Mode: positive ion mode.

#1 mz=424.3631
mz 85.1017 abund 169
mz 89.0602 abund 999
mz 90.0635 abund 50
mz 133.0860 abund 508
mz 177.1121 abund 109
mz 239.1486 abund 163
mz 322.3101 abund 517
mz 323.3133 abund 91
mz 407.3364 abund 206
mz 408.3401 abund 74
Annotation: The ion is C22H50NO6+. Class: Organooxygen compounds. (p = 1.00). RT = 5.3 min.
Assigned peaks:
  407.3364 = C22H47O6+ loss of NH3
  322.3101 = C21H40NO+
  239.1486 = C10H23O6+
  85.1017 = C6H13+

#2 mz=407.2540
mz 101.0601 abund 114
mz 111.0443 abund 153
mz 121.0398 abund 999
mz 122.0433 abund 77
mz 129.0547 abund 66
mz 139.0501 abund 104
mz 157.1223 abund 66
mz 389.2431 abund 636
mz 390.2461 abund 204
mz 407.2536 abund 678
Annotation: C22H35N2O5+; most likely C22H34N2O5 as [M+H]+. No structure assigned. (p = 0.82). RT = 4.6 min.
Structure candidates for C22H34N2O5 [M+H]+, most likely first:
  O=C(O)CCCCCCCCCCCCCCC(=O)Nc1ncccc1C(=O)O (in silico), p=18%
  not listed, p=82%
Assigned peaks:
  407.2536 = precursor
  389.2431 = C22H33N2O4+ loss of H2O
  157.1223 = C9H17O2+
  139.0501 = C6H7N2O2+
  129.0547 = C6H9O3+
  121.0398 = C6H5N2O+
  111.0443 = C6H7O2+
  101.0601 = C5H9O2+

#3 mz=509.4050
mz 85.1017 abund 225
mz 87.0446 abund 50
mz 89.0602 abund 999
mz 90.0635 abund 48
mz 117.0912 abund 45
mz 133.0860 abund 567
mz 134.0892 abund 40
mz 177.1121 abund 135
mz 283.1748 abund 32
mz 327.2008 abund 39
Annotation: C27H57O8+; most likely C27H56O8 as [M+H]+. No structure assigned. Class: Organooxygen compounds. (p = 0.99). RT = 5.6 min.
Structure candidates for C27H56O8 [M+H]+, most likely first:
  CCCCCCCCCCCCCOCCOCCOCCOCCOCCOCCOCCO, p=13%
  CC(C)CCCCCCCCCCOCCOCCOCCOCCOCCOCCOCCO, p=9%
  not listed, p=78%
Assigned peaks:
  117.0912 = C6H13O2+
  87.0446 = C4H7O2+
  85.1017 = C6H13+

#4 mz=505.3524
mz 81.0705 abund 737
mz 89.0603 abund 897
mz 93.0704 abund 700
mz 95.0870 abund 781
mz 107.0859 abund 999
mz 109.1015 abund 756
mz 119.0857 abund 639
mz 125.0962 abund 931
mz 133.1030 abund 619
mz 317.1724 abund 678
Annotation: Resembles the [M+H]+ spectrum of Enoxolone (CC1(C(=O)O)CCC2(C)CCC3(C)C(=C2C1)CC(=O)C1C2(C)CCC(O)C(C)(C)C2CCC13C, m/z 471.3469); the precursor differs by +H2O2. Likely C30H48O6, observed as [M+H]+. Treat the relationship as a lead only. RT = 4.9 min.
Assigned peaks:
  119.0857 = C9H11+
  109.1015 = C8H13+
  107.0859 = C8H11+
  93.0704 = C7H9+
  81.0705 = C6H9+

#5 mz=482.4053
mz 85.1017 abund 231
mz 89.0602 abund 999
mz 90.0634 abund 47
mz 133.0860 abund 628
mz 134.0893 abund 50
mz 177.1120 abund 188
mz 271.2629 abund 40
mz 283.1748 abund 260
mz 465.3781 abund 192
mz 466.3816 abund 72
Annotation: C25H56NO7+; most likely C25H52O7 as [M+NH4]+. No structure assigned. Class: Organooxygen compounds. (p = 0.99). RT = 5.6 min.
Structure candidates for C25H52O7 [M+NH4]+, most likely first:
  CCCCCCCCCCCCCOCCOCCOCCOCCOCCOCCO, p=30%
  CC(C)CCCCCCCCCCOCCOCCOCCOCCOCCOCCO, p=9%
  not listed, p=61%
Assigned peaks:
  465.3781 = C25H53O7+ loss of NH3
  283.1748 = C12H27O7+
  85.1017 = C6H13+

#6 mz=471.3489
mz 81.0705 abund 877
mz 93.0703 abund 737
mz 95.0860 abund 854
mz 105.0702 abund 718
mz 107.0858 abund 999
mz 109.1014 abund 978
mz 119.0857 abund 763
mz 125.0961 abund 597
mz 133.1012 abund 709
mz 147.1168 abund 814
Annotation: C30H47O4+; most likely C30H46O4 as [M+H]+. No structure assigned. (p = 0.84). RT = 4.7 min.
Assigned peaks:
  147.1168 = C11H15+
  125.0961 = C8H13O+
  119.0857 = C9H11+
  109.1014 = C8H13+
  107.0858 = C8H11+
  105.0702 = C8H9+
  95.0860 = C7H11+
  93.0703 = C7H9+
  81.0705 = C6H9+

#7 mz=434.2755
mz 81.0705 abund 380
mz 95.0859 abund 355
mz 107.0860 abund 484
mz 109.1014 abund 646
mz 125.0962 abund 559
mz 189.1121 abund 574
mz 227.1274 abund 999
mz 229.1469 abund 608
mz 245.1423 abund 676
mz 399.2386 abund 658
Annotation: The ion is C21H40NO8+. (p = 0.99). RT = 4.3 min.
Assigned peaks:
  399.2386 = C21H35O7+ loss of H2O + NH3
  229.1469 = C15H19NO+•
  227.1274 = C12H19O4+
  189.1121 = C9H17O4+
  125.0962 = C8H13O+
  109.1014 = C8H13+
  107.0860 = C8H11+
  95.0859 = C7H11+
  81.0705 = C6H9+

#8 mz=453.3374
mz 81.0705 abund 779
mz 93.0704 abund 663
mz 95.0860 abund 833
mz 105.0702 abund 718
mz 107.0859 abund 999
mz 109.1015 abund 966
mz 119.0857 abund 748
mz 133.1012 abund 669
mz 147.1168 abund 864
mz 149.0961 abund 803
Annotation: The ion is C30H45O3+. Class: Prenol lipids. (p = 0.99). RT = 4.7 min.
Assigned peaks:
  149.0961 = C10H13O+
  147.1168 = C11H15+
  119.0857 = C9H11+
  109.1015 = C8H13+
  107.0859 = C8H11+
  105.0702 = C8H9+
  95.0860 = C7H11+
  93.0704 = C7H9+
  81.0705 = C6H9+

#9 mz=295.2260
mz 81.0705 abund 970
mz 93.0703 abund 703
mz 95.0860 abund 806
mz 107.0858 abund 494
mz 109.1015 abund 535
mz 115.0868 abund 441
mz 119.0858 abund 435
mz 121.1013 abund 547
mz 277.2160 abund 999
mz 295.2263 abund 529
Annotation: The ion is C18H31O3+. (p = 1.00). RT = 5.0 min.
Assigned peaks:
  295.2263 = precursor
  277.2160 = C18H29O2+ loss of H2O
  121.1013 = C9H13+
  119.0858 = C9H11+
  109.1015 = C8H13+
  107.0858 = C8H11+
  95.0860 = C7H11+
  93.0703 = C7H9+
  81.0705 = C6H9+

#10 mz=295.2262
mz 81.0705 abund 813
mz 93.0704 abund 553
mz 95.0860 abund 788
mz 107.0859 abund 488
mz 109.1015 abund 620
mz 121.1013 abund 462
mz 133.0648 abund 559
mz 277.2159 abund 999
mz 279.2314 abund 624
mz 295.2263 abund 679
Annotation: The ion is C18H31O3+. (p = 1.00). RT = 4.9 min.
Assigned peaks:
  295.2263 = precursor
  277.2159 = C18H29O2+ loss of H2O
  133.0648 = C9H9O+
  121.1013 = C9H13+
  109.1015 = C8H13+
  107.0859 = C8H11+
  95.0860 = C7H11+
  93.0704 = C7H9+
  81.0705 = C6H9+

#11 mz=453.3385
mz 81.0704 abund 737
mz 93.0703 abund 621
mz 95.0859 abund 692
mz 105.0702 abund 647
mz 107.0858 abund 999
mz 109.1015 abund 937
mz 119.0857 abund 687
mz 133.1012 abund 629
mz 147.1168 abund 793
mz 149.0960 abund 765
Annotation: The ion is C30H45O3+. Class: Prenol lipids. (p = 0.99). RT = 4.6 min.
Assigned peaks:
  149.0960 = C10H13O+
  147.1168 = C11H15+
  119.0857 = C9H11+
  109.1015 = C8H13+
  107.0858 = C8H11+
  105.0702 = C8H9+
  95.0859 = C7H11+
  93.0703 = C7H9+
  81.0704 = C6H9+

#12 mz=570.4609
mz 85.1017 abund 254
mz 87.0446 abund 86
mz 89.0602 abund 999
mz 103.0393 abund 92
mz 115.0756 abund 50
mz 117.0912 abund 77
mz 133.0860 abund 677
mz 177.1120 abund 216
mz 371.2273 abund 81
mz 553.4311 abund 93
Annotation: C29H64NO9+; most likely C29H60O9 as [M+NH4]+. No structure assigned. Class: Organooxygen compounds. (p = 0.97). RT = 5.5 min.
Structure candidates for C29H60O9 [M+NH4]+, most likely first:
  CCCCCCCCCCCCCOCCOCCOCCOCCOCCOCCOCCOCCO, p=30%
  CC(C)CCCCCCCCCCOCCOCCOCCOCCOCCOCCOCCOCCO, p=7%
  not listed, p=63%
Assigned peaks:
  553.4311 = C29H61O9+ loss of NH3
  371.2273 = C16H35O9+
  177.1120 = C8H17O4+
  117.0912 = C6H13O2+
  115.0756 = C6H11O2+
  103.0393 = C4H7O3+
  89.0602 = C4H9O2+
  87.0446 = C4H7O2+
  85.1017 = C6H13+

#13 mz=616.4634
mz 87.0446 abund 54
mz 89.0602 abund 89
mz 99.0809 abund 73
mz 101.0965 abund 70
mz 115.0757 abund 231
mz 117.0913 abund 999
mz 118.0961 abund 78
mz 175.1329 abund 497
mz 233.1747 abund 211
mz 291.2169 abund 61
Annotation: [M+NH4]+ of C30H62O11: PPG (10), CC(O)COC(C)COC(C)COC(C)COC(C)COC(C)COC(C)COC(C)COC(C)COC(C)CO, or an isomer much like it. Class: Organooxygen compounds. (p = 0.92). RT = 4.6 min.
Structure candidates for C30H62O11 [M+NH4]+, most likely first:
  PPG (10), CC(O)COC(C)COC(C)COC(C)COC(C)COC(C)COC(C)COC(C)COC(C)COC(C)CO, p=46%
  CC(O)COC(C)COC(C)COC(C)COC(C)COCC(C)OCC(C)OCC(C)OCC(C)OCC(C)O, p=10%
  not listed, p=44%
Assigned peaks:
  291.2169 = C15H31O5+
  233.1747 = C12H25O4+
  175.1329 = C9H19O3+
  117.0913 = C6H13O2+
  115.0757 = C6H11O2+
  101.0965 = C6H13O+
  99.0809 = C6H11O+
  89.0602 = C4H9O2+
  87.0446 = C4H7O2+

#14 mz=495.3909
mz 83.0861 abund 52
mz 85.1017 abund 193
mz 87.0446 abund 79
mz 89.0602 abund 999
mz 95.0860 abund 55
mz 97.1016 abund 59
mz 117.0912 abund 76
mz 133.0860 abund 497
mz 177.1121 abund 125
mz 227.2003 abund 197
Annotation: C26H55O8+; most likely C26H54O8 as [M+H]+. No structure assigned. Class: Organooxygen compounds. (p = 0.96). RT = 5.4 min.
Structure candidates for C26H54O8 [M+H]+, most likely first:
  Dodecylheptaglycol, CCCCCCCCCCCCOCCOCCOCCOCCOCCOCCOCCO, p=49%
  not listed, p=51%
Assigned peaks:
  227.2003 = C14H27O2+
  177.1121 = C8H17O4+
  117.0912 = C6H13O2+
  97.1016 = C7H13+
  95.0860 = C7H11+
  89.0602 = C4H9O2+
  87.0446 = C4H7O2+
  85.1017 = C6H13+
  83.0861 = C6H11+

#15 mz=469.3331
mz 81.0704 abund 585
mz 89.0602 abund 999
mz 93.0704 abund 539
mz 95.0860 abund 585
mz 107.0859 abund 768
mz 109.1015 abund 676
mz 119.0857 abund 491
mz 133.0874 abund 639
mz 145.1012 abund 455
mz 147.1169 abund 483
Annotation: Ion formula probably C30H45O4+. (p = 0.78). RT = 5.0 min.
Assigned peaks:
  147.1169 = C11H15+
  145.1012 = C11H13+
  119.0857 = C9H11+
  109.1015 = C8H13+
  107.0859 = C8H11+
  95.0860 = C7H11+
  93.0704 = C7H9+
  81.0704 = C6H9+

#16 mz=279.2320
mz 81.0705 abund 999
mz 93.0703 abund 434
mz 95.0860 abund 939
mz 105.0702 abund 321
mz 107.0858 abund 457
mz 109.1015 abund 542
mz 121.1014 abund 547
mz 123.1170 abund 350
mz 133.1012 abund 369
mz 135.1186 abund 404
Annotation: FA 18:3, C18H30O2, [M+H]+ (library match). (fatty acid). RT = 4.7 min.
Assigned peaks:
  123.1170 = C9H15+
  121.1014 = C9H13+
  109.1015 = C8H13+
  107.0858 = C8H11+
  105.0702 = C8H9+
  95.0860 = C7H11+
  93.0703 = C7H9+
  81.0705 = C6H9+

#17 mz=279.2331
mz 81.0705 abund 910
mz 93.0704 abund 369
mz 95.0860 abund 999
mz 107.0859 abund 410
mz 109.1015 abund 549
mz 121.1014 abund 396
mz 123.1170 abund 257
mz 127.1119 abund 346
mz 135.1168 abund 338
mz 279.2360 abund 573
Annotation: FA 18:3, C18H30O2, [M+H]+ (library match). (fatty acid). RT = 4.6 min.
Assigned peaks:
  135.1168 = C10H15+
  123.1170 = C9H15+
  121.1014 = C9H13+
  109.1015 = C8H13+
  107.0859 = C8H11+
  95.0860 = C7H11+
  93.0704 = C7H9+
  81.0705 = C6H9+

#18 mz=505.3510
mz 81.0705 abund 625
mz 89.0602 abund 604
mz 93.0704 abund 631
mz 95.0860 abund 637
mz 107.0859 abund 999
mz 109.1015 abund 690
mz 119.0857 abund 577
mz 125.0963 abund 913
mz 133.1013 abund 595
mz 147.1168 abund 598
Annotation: The ion is C30H49O6+. Another ion of the same compound would help confirm this. (p = 0.94). RT = 4.5 min.
Assigned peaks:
  147.1168 = C11H15+
  125.0963 = C8H13O+
  119.0857 = C9H11+
  109.1015 = C8H13+
  107.0859 = C8H11+
  95.0860 = C7H11+
  93.0704 = C7H9+
  81.0705 = C6H9+

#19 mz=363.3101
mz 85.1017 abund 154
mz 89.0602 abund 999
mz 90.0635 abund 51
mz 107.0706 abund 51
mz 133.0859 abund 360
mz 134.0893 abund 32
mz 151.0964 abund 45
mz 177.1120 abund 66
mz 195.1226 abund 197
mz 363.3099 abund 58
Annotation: The ion is C20H43O5+. Class: Organooxygen compounds. (p = 1.00). RT = 5.3 min.
Assigned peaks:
  363.3099 = precursor
  195.1226 = C8H19O5+
  151.0964 = C6H15O4+
  107.0706 = C4H11O3+
  85.1017 = C6H13+

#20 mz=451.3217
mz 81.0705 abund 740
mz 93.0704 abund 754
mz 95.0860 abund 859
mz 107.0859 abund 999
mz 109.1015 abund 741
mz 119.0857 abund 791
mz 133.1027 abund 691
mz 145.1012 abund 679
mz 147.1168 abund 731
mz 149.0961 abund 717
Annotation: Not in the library, but it fragments like a known compound (CC1(C(=O)O)CCC2(C)CCC3(C)C(=C2C1)CC(=O)C1C2(C)CCC(=O)C(C)(C)C2CCC13C) offset by -18.0106 = -H2O. That gives C30H43O3+. Reads as water lost: an anhydro form, or an in-source dehydration ion of the same compound. The formula is firmer than the structure. RT = 5.0 min.
Assigned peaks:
  149.0961 = C10H13O+
  147.1168 = C11H15+
  145.1012 = C11H13+
  119.0857 = C9H11+
  109.1015 = C8H13+
  107.0859 = C8H11+
  95.0860 = C7H11+
  93.0704 = C7H9+
  81.0705 = C6H9+

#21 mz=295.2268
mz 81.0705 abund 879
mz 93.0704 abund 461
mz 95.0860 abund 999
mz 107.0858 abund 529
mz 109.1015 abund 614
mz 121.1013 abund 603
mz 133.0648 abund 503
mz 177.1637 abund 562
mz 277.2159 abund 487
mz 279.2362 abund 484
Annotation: C18H31O3+; most likely C18H30O3 as [M+H]+. No structure assigned. (p = 0.93). RT = 4.5 min.
Assigned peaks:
  277.2159 = C18H29O2+ loss of H2O
  177.1637 = C13H21+
  133.0648 = C9H9O+
  121.1013 = C9H13+
  109.1015 = C8H13+
  107.0858 = C8H11+
  95.0860 = C7H11+
  93.0704 = C7H9+
  81.0705 = C6H9+

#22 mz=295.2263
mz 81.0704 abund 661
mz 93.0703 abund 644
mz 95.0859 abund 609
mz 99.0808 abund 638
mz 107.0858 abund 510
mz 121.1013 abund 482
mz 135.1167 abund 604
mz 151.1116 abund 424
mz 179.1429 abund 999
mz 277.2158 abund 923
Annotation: C18H31O3+; most likely C18H30O3 as [M+H]+. No structure assigned. (p = 0.93). RT = 5.3 min.
Assigned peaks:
  277.2158 = C18H29O2+ loss of H2O
  179.1429 = C12H19O+
  151.1116 = C10H15O+
  135.1167 = C10H15+
  121.1013 = C9H13+
  107.0858 = C8H11+
  99.0808 = C6H11O+
  95.0859 = C7H11+
  93.0703 = C7H9+
  81.0704 = C6H9+

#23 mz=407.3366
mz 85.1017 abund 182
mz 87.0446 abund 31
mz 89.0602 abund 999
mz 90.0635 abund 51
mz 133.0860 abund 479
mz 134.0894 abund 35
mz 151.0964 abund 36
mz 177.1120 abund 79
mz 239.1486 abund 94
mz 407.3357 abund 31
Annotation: C22H46O6, [M+H]+: Laureth-5 or an isomer (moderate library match). CCCCCCCCCCCCOCCOCCOCCOCCOCCO Chain, branch and double-bond positions are not determined. Class: Organic oxygen compounds / Organooxygen compounds. RT = 5.5 min.
Assigned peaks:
  407.3357 = precursor
  239.1486 = C10H23O6+
  151.0964 = C6H15O4+
  85.1017 = C6H13+

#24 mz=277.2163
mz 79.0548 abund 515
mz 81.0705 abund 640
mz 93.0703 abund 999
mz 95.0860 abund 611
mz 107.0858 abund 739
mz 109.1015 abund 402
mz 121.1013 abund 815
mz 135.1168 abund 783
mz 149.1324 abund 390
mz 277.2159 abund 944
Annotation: The ion is C18H29O2+. (p = 1.00). RT = 5.1 min.
Assigned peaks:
  277.2159 = precursor
  149.1324 = C11H17+
  135.1168 = C10H15+
  121.1013 = C9H13+
  109.1015 = C8H13+
  107.0858 = C8H11+
  95.0860 = C7H11+
  93.0703 = C7H9+
  81.0705 = C6H9+
  79.0548 = C6H7+

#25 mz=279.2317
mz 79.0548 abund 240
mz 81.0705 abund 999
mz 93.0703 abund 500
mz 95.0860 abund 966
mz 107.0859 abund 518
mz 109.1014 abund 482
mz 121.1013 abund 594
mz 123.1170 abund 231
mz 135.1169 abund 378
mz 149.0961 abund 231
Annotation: Lipid FA 18:3 (C18H30O2, [M+H]+), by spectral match. Belongs to fatty acid. RT = 4.8 min.
Assigned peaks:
  149.0961 = C10H13O+
  135.1169 = C10H15+
  123.1170 = C9H15+
  121.1013 = C9H13+
  109.1014 = C8H13+
  107.0859 = C8H11+
  95.0860 = C7H11+
  93.0703 = C7H9+
  81.0705 = C6H9+
  79.0548 = C6H7+

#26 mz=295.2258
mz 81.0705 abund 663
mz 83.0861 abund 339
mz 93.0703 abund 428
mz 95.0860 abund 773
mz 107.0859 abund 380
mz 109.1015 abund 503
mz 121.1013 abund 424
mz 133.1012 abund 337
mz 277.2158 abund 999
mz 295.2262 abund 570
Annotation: The ion is C18H31O3+. (p = 1.00). RT = 5.1 min.
Assigned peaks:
  295.2262 = precursor
  277.2158 = C18H29O2+ loss of H2O
  121.1013 = C9H13+
  109.1015 = C8H13+
  107.0859 = C8H11+
  95.0860 = C7H11+
  93.0703 = C7H9+
  83.0861 = C6H11+
  81.0705 = C6H9+

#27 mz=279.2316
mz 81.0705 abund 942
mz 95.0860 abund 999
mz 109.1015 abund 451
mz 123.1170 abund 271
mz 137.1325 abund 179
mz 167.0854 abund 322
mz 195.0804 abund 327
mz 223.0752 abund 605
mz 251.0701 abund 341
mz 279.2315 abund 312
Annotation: The ion is C18H31O2+. (p = 1.00). RT = 5.2 min.
Assigned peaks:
  279.2315 = precursor
  137.1325 = C10H17+
  123.1170 = C9H15+
  109.1015 = C8H13+
  95.0860 = C7H11+
  81.0705 = C6H9+

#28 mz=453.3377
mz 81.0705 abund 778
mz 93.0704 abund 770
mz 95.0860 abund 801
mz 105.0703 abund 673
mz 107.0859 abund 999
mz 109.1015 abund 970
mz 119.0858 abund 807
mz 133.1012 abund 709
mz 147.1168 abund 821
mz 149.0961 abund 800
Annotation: The ion is C30H45O3+. Class: Prenol lipids. (p = 0.99). RT = 4.9 min.
Assigned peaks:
  149.0961 = C10H13O+
  147.1168 = C11H15+
  119.0858 = C9H11+
  109.1015 = C8H13+
  107.0859 = C8H11+
  105.0703 = C8H9+
  95.0860 = C7H11+
  93.0704 = C7H9+
  81.0705 = C6H9+

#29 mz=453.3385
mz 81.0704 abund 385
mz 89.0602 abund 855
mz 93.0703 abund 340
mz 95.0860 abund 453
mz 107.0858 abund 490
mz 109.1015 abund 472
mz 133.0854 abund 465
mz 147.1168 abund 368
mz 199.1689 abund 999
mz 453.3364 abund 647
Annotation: The ion is C30H45O3+. (p = 0.98). RT = 5.1 min.
Assigned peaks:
  453.3364 = precursor
  199.1689 = C12H23O2+
  147.1168 = C11H15+
  109.1015 = C8H13+
  107.0858 = C8H11+
  95.0860 = C7H11+
  93.0703 = C7H9+
  81.0704 = C6H9+

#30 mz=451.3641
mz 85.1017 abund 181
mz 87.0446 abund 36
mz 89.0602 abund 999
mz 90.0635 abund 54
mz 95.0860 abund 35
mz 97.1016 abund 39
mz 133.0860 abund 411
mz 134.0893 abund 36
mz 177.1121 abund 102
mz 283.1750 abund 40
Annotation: The ion is C24H51O7+. Class: Organooxygen compounds. (p = 1.00). RT = 5.4 min.
Assigned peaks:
  85.1017 = C6H13+

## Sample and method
Source given for the study: environmental samples
Mass spectrometer: Q Exactive
Study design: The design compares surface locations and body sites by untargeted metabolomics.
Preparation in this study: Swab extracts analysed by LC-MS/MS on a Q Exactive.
Run details: area: passenger; material: car surface swab
Data set: MS Human habitat Group 3
Repository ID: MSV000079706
